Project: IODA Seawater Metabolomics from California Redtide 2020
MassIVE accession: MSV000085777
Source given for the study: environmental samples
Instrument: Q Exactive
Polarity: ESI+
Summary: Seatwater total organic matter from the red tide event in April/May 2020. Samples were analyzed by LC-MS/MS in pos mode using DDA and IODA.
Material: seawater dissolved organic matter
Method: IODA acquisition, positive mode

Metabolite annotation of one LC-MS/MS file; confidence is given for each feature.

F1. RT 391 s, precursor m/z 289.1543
{90.9772, 5} {91.0547, 4}[C7H7+] {107.0859, 4}[C8H11+] {120.0810, 16}[C8H10N+] {124.0757, 6}[C7H10NO+] {148.0756, 9}[C9H10NO+] {164.0706, 83}[C9H10NO2+] {215.1066, 4}[C14H15O2+ (C2H6N2O lost)] {231.0993, 4} {243.1514, 10} {245.1662, 4} {271.1443, 32}[C16H19N2O2+ (H2O lost)] {271.1705, 5} {289.1559, 100}[C16H21N2O3+ precursor]
Assignment: Ion formula C16H21N2O3+; adduct and structure open. (p = 1.00)

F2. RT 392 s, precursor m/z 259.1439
{94.0656, 6}[C6H8N+] {122.0603, 12}[C7H8NO+] {124.0759, 14}[C7H10NO+] {136.0759, 6}[C8H10NO+] {138.0914, 11}[C8H12NO+] {186.1277, 7}[C13H16N+ (C2H3NO2 lost)] {199.0987, 9} {214.1226, 52}[C14H16NO+ (CH3NO lost)] {227.0941, 4} {231.1501, 4}[C14H19N2O+ (CO lost)] {242.1175, 43}[C15H16NO2+ (NH3 lost)] {243.1127, 28}[C14H15N2O2+ (CH4 lost)] {244.1207, 97}[C14H16N2O2+•] {259.1447, 100}[C15H19N2O2+ precursor]
Assignment: Likely formula C15H18N2O2 ([M+H]+, ion C15H19N2O2+). (p = 0.90)

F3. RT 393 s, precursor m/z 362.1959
{91.0547, 43}[C7H7+] {117.0700, 13}[C9H9+] {120.0809, 14}[C8H10N+] {131.0856, 13} {141.0698, 15}[C11H9+] {155.0854, 15}[C12H11+] {158.0964, 12}[C11H12N+] {208.0966, 13}[C11H14NO3+] {223.1479, 22}[C17H19+] {233.1323, 13}[C18H17+] {251.1428, 100}[C18H19O+] {268.1693, 29}[C18H22NO+ (C2H6O4 lost)] {326.1748, 16}[C20H24NO3+ (2 H2O lost)] {344.1854, 44}[C20H26NO4+ (H2O lost)]
Assignment: Ion formula C20H28NO5+; adduct and structure open. (p = 1.00)

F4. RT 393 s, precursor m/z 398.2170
{131.0705, 19}[C6H11O3+] {179.1068, 13}[C11H15O2+] {191.0709, 14}[C11H11O3+] {245.1169, 14} {259.1323, 16} {285.1485, 11}[C18H21O3+] {287.1275, 46}[C17H19O4+] {299.1646, 15}[C19H23O3+ (CH9NO4 lost)] {303.1589, 57}[C18H23O4+ (C2H9NO3 lost)] {305.1385, 20}[C17H21O5+ (C3H11NO2 lost)] {317.1751, 14}[C19H25O4+ (CH7NO3 lost)] {327.1587, 20}[C20H23O4+ (H9NO3 lost)] {345.1693, 100}[C20H25O5+ (2 H2O + NH3 lost)] {363.1804, 92}[C20H27O6+ (H2O + NH3 lost)]
Assignment: Likely formula C20H28O7 ([M+NH4]+, ion C20H32NO7+). (p = 0.93)

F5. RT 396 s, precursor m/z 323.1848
{91.0548, 7}[C7H7+] {95.0860, 7}[C7H11+] {109.0651, 8}[C7H9O+] {151.0753, 22}[C9H11O2+] {161.0963, 8}[C11H13O+] {175.1118, 7}[C12H15O+] {179.0701, 9}[C10H11O3+] {189.1275, 10}[C13H17O+] {207.1376, 8}[C13H19O2+] {217.1222, 7}[C14H17O2+] {235.1327, 98}[C14H19O3+ (C4H8O2 lost)] {287.1641, 9}[C18H23O3+ (2 H2O lost)] {305.1746, 19}[C18H25O4+ (H2O lost)] {323.1845, 100}[C18H27O5+ precursor]
Assignment: Ion formula C18H27O5+; adduct and structure open. (p = 1.00)

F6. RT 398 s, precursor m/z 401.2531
{81.0706, 20}[C6H9+] {93.0703, 24}[C7H9+] {95.0860, 22}[C7H11+] {107.0860, 50}[C8H11+] {119.0858, 22}[C9H11+] {133.1012, 53} {135.0805, 28} {151.1117, 70}[C10H15O+] {161.0962, 26}[C11H13O+] {179.1067, 59}[C11H15O2+] {311.2001, 41}[C21H27O2+ (H10O5 lost)] {329.2117, 75}[C21H29O3+ (H8O4 lost)] {347.2216, 100}[C21H31O4+ (3 H2O lost)] {365.2325, 43}[C21H33O5+ (2 H2O lost)]
Assignment: Likely formula C21H36O7 ([M+H]+, ion C21H37O7+). (p = 0.97)

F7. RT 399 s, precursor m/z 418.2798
{91.0547, 26}[C7H7+] {107.0860, 28}[C8H11+] {109.0651, 32}[C7H9O+] {131.0855, 22} {133.1012, 31} {151.1117, 43}[C10H15O+] {161.0960, 22}[C11H13O+] {179.1065, 42}[C11H15O2+] {311.2002, 30} {324.1959, 26} {329.2110, 59}[C21H29O3+ (H11NO4 lost)] {347.2216, 100}[C21H31O4+ (H9NO3 lost)] {365.2323, 87}[C21H33O5+ (2 H2O + NH3 lost)] {400.2130, 40}
Assignment: Ion formula C21H40NO7+; adduct and structure open. Another ion of the same compound would help confirm this. (p = 0.95)

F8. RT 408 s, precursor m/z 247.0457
{124.0871, 21} {159.1166, 4} {169.0318, 13}[C8H9O2S+ (C2H6OS lost)] {181.0316, 6}[C9H9O2S+ (CH6OS lost)] {184.0554, 19}[C9H12O2S+•] {187.1116, 4} {201.1274, 4} {214.0118, 12}[C9H10O2S2+•] {215.0195, 47}[C9H11O2S2+ (CH4O lost)] {216.9988, 14}[C8H9O3S2+ (C2H6 lost)] {229.1222, 5} {230.0430, 26}[C10H14O2S2+•] {232.0222, 46}[C9H12O3S2+•] {247.0457, 100}[C10H15O3S2+ precursor]
Assignment: Likely formula C10H14O3S2 ([M+H]+, ion C10H15O3S2+). (p = 0.95).
Chance of each structure for C10H14O3S2 [M+H]+: COc1cc([S+](C)[O-])c(OC)cc1SC (in silico), p=16% | other, p=84%

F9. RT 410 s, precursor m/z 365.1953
{81.0705, 12}[C6H9+] {93.0706, 16}[C7H9+] {95.0497, 12}[C6H7O+] {105.0703, 12}[C8H9+] {107.0857, 13}[C8H11+] {109.0652, 12}[C7H9O+] {123.0807, 13} {157.1017, 12}[C12H13+] {283.1703, 12}[C19H23O2+ (CH6O4 lost)] {287.1648, 13}[C18H23O3+ (C2H6O3 lost)] {301.1804, 13}[C19H25O3+ (CH2O2 + H2O lost)] {329.1743, 31}[C20H25O4+ (2 H2O lost)] {347.1864, 34}[C20H27O5+ (H2O lost)] {365.1948, 100}[C20H29O6+ precursor]
Assignment: Likely formula C20H28O6 ([M+H]+, ion C20H29O6+). (p = 0.84)

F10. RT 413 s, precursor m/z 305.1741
{81.0705, 31}[C6H9+] {93.0704, 26}[C7H9+] {105.0703, 32}[C8H9+] {109.0652, 25}[C7H9O+] {119.0860, 24}[C9H11+] {121.1018, 25} {145.1011, 30} {227.1429, 27}[C16H19O+ (C2H6O3 lost)] {241.1581, 26}[C17H21O+ (CH2O2 + H2O lost)] {245.1532, 30}[C16H21O2+ (C2H4O2 lost)] {269.1537, 27}[C18H21O2+ (2 H2O lost)] {287.1277, 31} {287.1643, 69}[C18H23O3+ (H2O lost)] {305.1723, 100}[C18H25O4+ precursor]
Assignment: Ion formula C18H25O4+; adduct and structure open. (p = 0.99)

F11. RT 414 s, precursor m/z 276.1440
{87.0446, 17}[C4H7O2+] {97.0653, 19}[C6H9O+] {121.1015, 7} {149.0966, 12}[C10H13O+] {155.0703, 97}[C8H11O3+] {167.1067, 33}[C10H15O2+] {173.0815, 12}[C8H13O4+] {191.0923, 7}[C8H15O5+ (C4H7NO lost)] {223.1331, 13} {241.1066, 8}[C12H17O5+ (H2O + NH3 lost)] {241.1436, 12} {259.1173, 100}[C12H19O6+ (NH3 lost)] {259.1406, 8} {276.1429, 10}[C12H22NO6+ precursor]
Assignment: Ion formula C12H22NO6+; adduct and structure open. (p = 0.98)

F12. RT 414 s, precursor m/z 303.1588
{95.0496, 10}[C6H7O+] {107.0857, 11}[C8H11+] {109.0652, 11}[C7H9O+] {119.0858, 12}[C9H11+] {121.1016, 9} {159.1169, 12}[C12H15+] {161.0955, 10}[C11H13O+] {197.1332, 10}[C15H17+] {231.1020, 9}[C14H15O3+ (C4H8O lost)] {243.1385, 10}[C16H19O2+ (C2H4O2 lost)] {245.1146, 12} {257.1530, 11}[C17H21O2+ (CH2O2 lost)] {285.1495, 18}[C18H21O3+ (H2O lost)] {303.1580, 100}[C18H23O4+ precursor]
Assignment: Ion formula C18H23O4+; adduct and structure open. (p = 0.99)

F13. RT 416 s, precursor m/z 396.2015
{95.0497, 22}[C6H7O+] {161.0960, 22}[C11H13O+] {179.1066, 25}[C11H15O2+] {297.1497, 16}[C19H21O3+ (CH9NO4 lost)] {301.1440, 22}[C18H21O4+ (C2H9NO3 lost)] {307.1335, 15}[C20H19O3+ (H11NO4 lost)] {315.1594, 26}[C19H23O4+ (CH7NO3 lost)] {321.1326, 17}[C17H21O6+ (C3H9NO lost)] {325.1437, 29}[C20H21O4+ (H9NO3 lost)] {333.1698, 16}[C19H25O5+ (CH5NO2 lost)] {343.1545, 33}[C20H23O5+ (2 H2O + NH3 lost)] {361.1641, 100}[C20H25O6+ (H2O + NH3 lost)] {379.1754, 68}[C20H27O7+ (NH3 lost)] {396.2026, 17}[C20H30NO7+ precursor]
Assignment: Likely formula C20H26O7 ([M+NH4]+, ion C20H30NO7+). (p = 0.98)

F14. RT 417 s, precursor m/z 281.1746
{81.0706, 48}[C6H9+] {95.0860, 36}[C7H11+] {107.0859, 44}[C8H11+] {109.0653, 38}[C7H9O+] {119.0859, 45}[C9H11+] {121.1014, 46} {123.0807, 100} {133.1013, 37} {151.0755, 78}[C9H11O2+] {189.1273, 42}[C13H17O+ (C3H8O3 lost)] {193.0862, 39}[C11H13O3+ (C5H12O lost)] {249.1482, 50}[C15H21O3+ (CH4O lost)] {263.1640, 65}[C16H23O3+ (H2O lost)] {281.1747, 76}[C16H25O4+ precursor]
Assignment: Ion formula C16H25O4+; adduct and structure open. (p = 1.00)

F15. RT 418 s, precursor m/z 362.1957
{91.0547, 44}[C7H7+] {93.0705, 14}[C7H9+] {95.0861, 17}[C7H11+] {105.0703, 14}[C8H9+] {120.0810, 14}[C8H10N+] {131.0856, 18} {141.0699, 16}[C11H9+] {147.0805, 14}[C10H11O+] {223.1481, 18}[C17H19+] {233.1330, 15}[C18H17+] {251.1427, 100}[C18H19O+] {268.1693, 25}[C18H22NO+ (C2H6O4 lost)] {326.1769, 23} {344.1885, 46}
Assignment: Ion formula C20H28NO5+; adduct and structure open. (p = 1.00)

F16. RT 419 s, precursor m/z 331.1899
{81.0705, 18}[C6H9+] {91.0548, 19}[C7H7+] {93.0705, 15}[C7H9+] {95.0861, 25}[C7H11+] {107.0859, 23}[C8H11+] {109.0654, 16}[C7H9O+] {109.1018, 16}[C8H13+] {119.0857, 19}[C9H11+] {131.0860, 15} {149.0964, 16}[C10H13O+] {161.0966, 14}[C11H13O+] {313.1434, 16} {313.1804, 18}[C20H25O3+ (H2O lost)] {331.1897, 100}[C20H27O4+ precursor]
Assignment: Ion formula C20H27O4+; adduct and structure open. (p = 0.99)

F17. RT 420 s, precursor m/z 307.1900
{81.0705, 4}[C6H9+] {95.0860, 5}[C7H11+] {109.0651, 10}[C7H9O+] {123.0806, 13} {127.0755, 4} {151.0754, 100}[C9H11O2+] {171.1167, 7}[C13H15+] {189.1274, 29}[C13H17O+] {207.1380, 44}[C13H19O2+] {231.1380, 5}[C15H19O2+ (C3H8O2 lost)] {249.1483, 6}[C15H21O3+ (C3H6O lost)] {271.1691, 5}[C18H23O2+ (2 H2O lost)] {289.1795, 12}[C18H25O3+ (H2O lost)] {307.1897, 27}[C18H27O4+ precursor]
Assignment: Ion formula C18H27O4+; adduct and structure open. (p = 1.00)

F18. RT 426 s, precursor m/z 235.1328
{95.0860, 11}[C7H11+] {105.0703, 12}[C8H9+] {107.0860, 13}[C8H11+] {119.0858, 17}[C9H11+] {133.1014, 15} {147.1169, 12}[C11H15+ (C3H4O3 lost)] {151.0755, 32}[C9H11O2+ (C5H8O lost)] {175.1119, 21}[C12H15O+ (C2H4O2 lost)] {177.0910, 39}[C11H13O2+ (C3H6O lost)] {189.1272, 18}[C13H17O+ (CH2O2 lost)] {193.1224, 12}[C12H17O2+ (C2H2O lost)] {217.1224, 22}[C14H17O2+ (H2O lost)] {217.1579, 11} {235.1321, 100}[C14H19O3+ precursor]
Assignment: Ion formula C14H19O3+; adduct and structure open. (p = 1.00)

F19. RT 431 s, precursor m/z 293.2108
{81.0705, 11}[C6H9+] {93.0704, 17}[C7H9+] {95.0861, 25}[C7H11+] {107.0860, 17}[C8H11+] {109.1015, 63}[C8H13+] {113.0963, 16}[C7H13O+] {119.0857, 53}[C9H11+] {121.1014, 27} {137.0962, 16}[C9H13O+] {145.1012, 15} {149.0960, 14}[C10H13O+] {249.1847, 22}[C16H25O2+ (C2H4O lost)] {275.2005, 100}[C18H27O2+ (H2O lost)] {293.2107, 15}[C18H29O3+ precursor]
Assignment: Ion formula C18H29O3+; adduct and structure open. (p = 1.00)

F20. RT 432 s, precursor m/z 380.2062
{107.0860, 10}[C8H11+] {191.0704, 16}[C11H11O3+] {219.1013, 18}[C13H15O3+] {233.1165, 9} {257.1534, 7}[C17H21O2+] {259.1324, 21}[C16H19O3+] {261.1122, 23}[C15H17O4+] {285.1483, 25}[C18H21O3+ (C2H9NO3 lost)] {287.1275, 54}[C17H19O4+ (C3H11NO2 lost)] {299.1642, 13}[C19H23O3+ (CH7NO3 lost)] {303.1592, 30}[C18H23O4+ (C2H7NO2 lost)] {327.1592, 13}[C20H23O4+ (2 H2O + NH3 lost)] {345.1696, 100}[C20H25O5+ (H2O + NH3 lost)] {363.1799, 13}[C20H27O6+ (NH3 lost)]
Assignment: Likely formula C20H26O6 ([M+NH4]+, ion C20H30NO6+). (p = 0.97)

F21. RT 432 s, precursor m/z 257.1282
{95.0859, 9}[C7H11+] {107.0860, 11}[C8H11+] {184.1121, 8}[C13H14N+ (C2H3NO2 lost)] {200.0940, 12}[C12H12N2O+•] {201.1392, 8}[C13H17N2+ (C2O2 lost)] {212.1067, 19}[C14H14NO+ (CH3NO lost)] {212.2009, 11} {228.0889, 34}[C13H12N2O2+•] {229.0981, 33}[C13H13N2O2+ (C2H4 lost)] {229.1335, 62}[C14H17N2O+ (CO lost)] {240.1023, 8}[C15H14NO2+ (NH3 lost)] {241.0974, 8}[C14H13N2O2+ (CH4 lost)] {242.1049, 52}[C14H14N2O2+•] {257.1292, 100}[C15H17N2O2+ precursor]
Assignment: Ion formula C15H17N2O2+; adduct and structure open. (p = 1.00)

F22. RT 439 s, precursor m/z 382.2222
{119.0857, 16}[C9H11+] {157.1012, 15}[C12H13+] {163.1115, 40}[C11H15O+] {181.1223, 100}[C11H17O2+] {182.0504, 17} {250.1118, 34} {273.1127, 20} {283.1676, 17} {293.1544, 18}[C20H21O2+ (H11NO4 lost)] {301.1804, 23}[C19H25O3+ (CH7NO3 lost)] {311.1636, 41}[C20H23O3+ (H9NO3 lost)] {329.1748, 34}[C20H25O4+ (2 H2O + NH3 lost)] {347.1848, 67}[C20H27O5+ (H2O + NH3 lost)] {365.1964, 30}[C20H29O6+ (NH3 lost)]
Assignment: Likely formula C20H28O6 ([M+NH4]+, ion C20H32NO6+). (p = 0.97)

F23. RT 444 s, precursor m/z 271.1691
{93.0705, 18}[C7H9+] {105.0704, 15}[C8H9+] {107.0863, 16}[C8H11+] {109.1014, 17}[C8H13+] {121.1017, 16} {131.0857, 18} {133.0652, 20}[C9H9O+] {173.0960, 15}[C12H13O+ (C6H10O lost)] {183.1175, 16}[C14H15+ (C4H8O2 lost)] {211.1485, 22}[C16H19+ (C2H4O2 lost)] {227.1425, 16}[C16H19O+ (C2H4O lost)] {229.1577, 16} {253.1587, 21}[C18H21O+ (H2O lost)] {271.1697, 100}[C18H23O2+ precursor]
Assignment: Ion formula C18H23O2+; adduct and structure open. (p = 0.99)

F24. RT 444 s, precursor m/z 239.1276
{83.0498, 6}[C5H7O+] {89.0602, 9}[C4H9O2+] {95.0496, 6}[C6H7O+] {105.0339, 100}[C7H5O+] {107.0859, 5}[C8H11+] {109.1015, 6}[C8H13+] {123.0806, 7} {161.0960, 5}[C11H13O+ (C2H6O3 lost)] {163.0753, 89}[C10H11O2+ (C3H8O2 lost)] {179.1065, 13}[C11H15O2+ (C2H4O2 lost)] {197.1172, 12}[C11H17O3+ (C2H2O lost)] {221.1161, 6} {221.1529, 5} {239.1269, 15}[C13H19O4+ precursor]
Assignment: Likely formula C13H18O4 ([M+H]+, ion C13H19O4+). (p = 0.96)

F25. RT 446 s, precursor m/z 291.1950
{93.0704, 16}[C7H9+] {105.0704, 17}[C8H9+] {107.0858, 30}[C8H11+] {111.0806, 17}[C7H11O+] {119.0858, 25}[C9H11+] {121.1014, 19} {145.1010, 16} {167.1067, 20}[C10H15O2+] {215.1432, 19}[C15H19O+ (C3H8O2 lost)] {233.1532, 35}[C15H21O2+ (C3H6O lost)] {255.1745, 18}[C18H23O+ (2 H2O lost)] {273.1491, 19} {273.1852, 100}[C18H25O2+ (H2O lost)] {291.1954, 70}[C18H27O3+ precursor]
Assignment: Likely formula C18H26O3 ([M+H]+, ion C18H27O3+). (p = 0.78)

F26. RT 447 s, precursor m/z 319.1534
{81.0705, 12}[C6H9+] {107.0859, 11}[C8H11+] {119.0859, 12}[C9H11+] {145.1015, 11} {149.0959, 11}[C10H13O+] {157.1014, 11}[C12H13+] {175.1115, 12}[C12H15O+] {259.1336, 17}[C16H19O3+ (C2H4O2 lost)] {273.1484, 12}[C17H21O3+ (CH2O2 lost)] {277.1436, 17}[C16H21O4+ (C2H2O lost)] {301.1436, 23}[C18H21O4+ (H2O lost)] {301.1798, 15} {302.0943, 20} {319.1529, 100}[C18H23O5+ precursor]
Assignment: Ion formula C18H23O5+; adduct and structure open. (p = 0.99).
Chance of each structure for C18H22O5 [M+H]+: Laurycolactone A, CC1=CC(=O)C2(C)C1CC(=O)C1(C)C3C(=O)OC(C3C)C(O)C21, p=12% | 3-hydroxy-5,17-dioxo-4,5-secoestra-2,10-diene-3-oic acid, CC12CCC3C(=CC=C(O)C(=O)O)C(=O)CCC3C1CCC2=O, p=3% | other, p=85%

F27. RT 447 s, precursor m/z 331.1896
{81.0705, 18}[C6H9+] {93.0702, 18}[C7H9+] {95.0861, 16}[C7H11+] {105.0703, 17}[C8H9+] {107.0860, 19}[C8H11+] {109.0653, 20}[C7H9O+] {119.0859, 17}[C9H11+] {121.0653, 16}[C8H9O+] {123.0807, 17} {135.0807, 17} {145.1016, 17} {147.0805, 16}[C10H11O+] {313.1797, 28}[C20H25O3+ (H2O lost)] {331.1895, 100}[C20H27O4+ precursor]
Assignment: Ion formula C20H27O4+; adduct and structure open. (p = 0.99)

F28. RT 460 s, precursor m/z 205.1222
{85.0290, 23}[C4H5O2+] {93.0702, 5}[C7H9+] {105.0705, 5}[C8H9+] {107.0860, 7}[C8H11+ (C5H6O2 lost)] {117.0702, 4}[C9H9+ (C4H8O2 lost)] {119.0858, 15}[C9H11+ (C4H6O2 lost)] {121.1014, 10} {131.0855, 6} {145.1011, 16} {147.0804, 10}[C10H11O+ (C3H6O lost)] {159.1168, 11}[C12H15+ (CH2O2 lost)] {163.1114, 13}[C11H15O+ (C2H2O lost)] {187.1117, 9}[C13H15O+ (H2O lost)] {205.1222, 100}[C13H17O2+ precursor]
Assignment: Ion formula C13H17O2+; adduct and structure open. (p = 1.00)

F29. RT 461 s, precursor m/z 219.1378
{91.0548, 10}[C7H7+] {105.0704, 9}[C8H9+] {107.0860, 7}[C8H11+] {117.0702, 8}[C9H9+] {119.0858, 11}[C9H11+] {131.0856, 29} {135.0804, 8} {145.1012, 38} {159.0803, 7}[C11H11O+ (C3H8O lost)] {159.1168, 15}[C12H15+ (C2H4O2 lost)] {173.1325, 100}[C13H17+ (CH2O2 lost)] {191.1428, 16}[C13H19O+ (CO lost)] {201.1270, 8}[C14H17O+ (H2O lost)] {219.1379, 76}[C14H19O2+ precursor]
Assignment: Ion formula C14H19O2+; adduct and structure open. (p = 1.00)

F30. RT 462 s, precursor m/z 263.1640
{99.0446, 16}[C5H7O2+] {107.0860, 10}[C8H11+] {119.0858, 18}[C9H11+] {133.1012, 13} {147.0804, 15}[C10H11O+] {157.1014, 11}[C12H13+] {161.0962, 18}[C11H13O+] {185.1325, 10}[C14H17+ (C2H6O3 lost)] {203.1427, 12}[C14H19O+ (C2H4O2 lost)] {207.1015, 12}[C12H15O3+ (C4H8 lost)] {217.1224, 10}[C14H17O2+ (C2H6O lost)] {245.1169, 14} {245.1530, 15}[C16H21O2+ (H2O lost)] {263.1644, 100}[C16H23O3+ precursor]
Assignment: Ion formula C16H23O3+; adduct and structure open. (p = 1.00)

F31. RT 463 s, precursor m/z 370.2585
{81.0704, 49}[C6H9+] {91.0547, 100}[C7H7+] {93.0704, 75}[C7H9+] {95.0860, 44}[C7H11+] {105.0702, 66}[C8H9+] {107.0857, 44}[C8H11+] {117.0701, 83}[C9H9+] {119.0858, 51}[C9H11+] {131.0856, 65} {133.1011, 100} {139.0753, 64}[C8H11O2+] {143.0856, 50}[C11H11+] {145.1010, 56} {161.0961, 83}[C11H13O+]
Assignment: Ion formula C20H36NO5+; adduct and structure open. (p = 1.00)

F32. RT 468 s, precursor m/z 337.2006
{81.0705, 9}[C6H9+] {97.0289, 23}[C5H5O2+] {107.0863, 9}[C8H11+] {109.1017, 10}[C8H13+] {123.0804, 11} {135.0806, 8} {151.0754, 31}[C9H11O2+] {189.1271, 11}[C13H17O+] {207.1381, 19}[C13H19O2+] {235.1328, 78}[C14H19O3+] {305.1744, 8}[C18H25O4+ (CH4O lost)] {319.1897, 8}[C19H27O4+ (H2O lost)] {319.2274, 12} {337.2000, 100}[C19H29O5+ precursor]
Assignment: Ion formula C19H29O5+; adduct and structure open. (p = 1.00)

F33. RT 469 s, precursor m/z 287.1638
{81.0704, 25}[C6H9+] {93.0705, 25}[C7H9+] {95.0859, 33}[C7H11+] {105.0704, 25}[C8H9+] {107.0858, 26}[C8H11+] {109.0654, 33}[C7H9O+] {119.0861, 27}[C9H11+] {129.0703, 25}[C10H9+] {131.0858, 35} {143.0857, 26}[C11H11+] {157.1012, 29}[C12H13+] {240.9099, 29} {269.1547, 45}[C18H21O2+ (H2O lost)] {287.1643, 100}[C18H23O3+ precursor]
Assignment: Ion formula C18H23O3+; adduct and structure open. (p = 1.00)
